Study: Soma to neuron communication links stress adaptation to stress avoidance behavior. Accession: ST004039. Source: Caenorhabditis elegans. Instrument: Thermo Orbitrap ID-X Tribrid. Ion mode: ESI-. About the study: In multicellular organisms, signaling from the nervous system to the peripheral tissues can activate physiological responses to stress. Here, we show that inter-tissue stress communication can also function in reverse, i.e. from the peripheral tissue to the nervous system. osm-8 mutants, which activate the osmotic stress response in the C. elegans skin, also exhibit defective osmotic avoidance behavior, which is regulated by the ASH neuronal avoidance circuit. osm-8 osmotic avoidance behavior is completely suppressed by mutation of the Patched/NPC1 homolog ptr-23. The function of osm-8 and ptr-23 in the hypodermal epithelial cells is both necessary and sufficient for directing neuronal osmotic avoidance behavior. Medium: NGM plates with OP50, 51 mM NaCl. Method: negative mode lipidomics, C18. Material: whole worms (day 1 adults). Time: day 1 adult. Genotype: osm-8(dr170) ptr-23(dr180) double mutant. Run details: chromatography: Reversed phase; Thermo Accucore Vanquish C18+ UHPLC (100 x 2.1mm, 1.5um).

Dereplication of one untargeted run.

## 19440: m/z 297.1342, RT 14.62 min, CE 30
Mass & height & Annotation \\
59.014 & 999 & C2H3O2- \\
61.040 & 506 &  \\
Identity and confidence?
Ion formula C15H21O6-; adduct and structure open. This ion alone may not settle the call. (p = 0.93)

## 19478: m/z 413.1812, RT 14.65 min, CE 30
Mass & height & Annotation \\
59.014 & 999 & C2H3O2- \\
229.120 & 214 &  \\
292.818 & 239 &  \\
379.325 & 260 &  \\
What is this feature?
Ion formula C20H29O9-; adduct and structure open. (p = 0.90)

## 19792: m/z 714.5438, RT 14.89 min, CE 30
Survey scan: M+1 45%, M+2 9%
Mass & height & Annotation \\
253.217 & 39 &  \\
265.217 & 94 & C17H29O2- \\
279.233 & 999 & C18H31O2- \\
280.236 & 68 &  \\
434.303 & 42 & C22H45NO5P- \\
452.315 & 94 & C22H47NO6P- \\
714.545 & 117 & C40H77NO7P- precursor \\
What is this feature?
Ion C40H77NO7P-, likely [M-H]- of C40H78NO7P; structure open. (p = 0.98)

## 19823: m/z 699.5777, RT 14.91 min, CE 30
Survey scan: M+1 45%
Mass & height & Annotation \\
100.933 & 31 &  \\
241.217 & 184 & C15H29O2- \\
255.233 & 129 & C16H31O2- \\
281.249 & 999 & C18H33O2- \\
418.275 & 35 &  \\
436.284 & 87 &  \\
Identity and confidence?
Formula only (level 4): ion C41H79O8-; adduct uncertain.

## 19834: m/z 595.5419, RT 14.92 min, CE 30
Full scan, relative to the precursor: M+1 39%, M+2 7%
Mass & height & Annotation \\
131.159 & 35 &  \\
297.291 & 189 & C18H37N2O- \\
465.415 & 36 &  \\
535.521 & 999 & C34H67N2O2- (C2H4O2 lost) \\
536.522 & 83 &  \\
560.240 & 35 &  \\
572.277 & 42 &  \\
What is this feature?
Ion C36H71N2O4-, likely [M+CH3COO]- of C34H68N2O2; structure open. (p = 0.93).
Candidates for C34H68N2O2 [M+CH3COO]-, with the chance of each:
- N-[2-(hexadecanoylamino)ethyl]hexadecanamide, CCCCCCCCCCCCCCCC(=O)NCCNC(=O)CCCCCCCCCCCCCCC, p=0.18
- N-[1-(hexadecanoylamino)ethyl]hexadecanamide, CCCCCCCCCCCCCCCC(=O)NC(C)NC(=O)CCCCCCCCCCCCCCC, p=0.05
- other, p=0.77
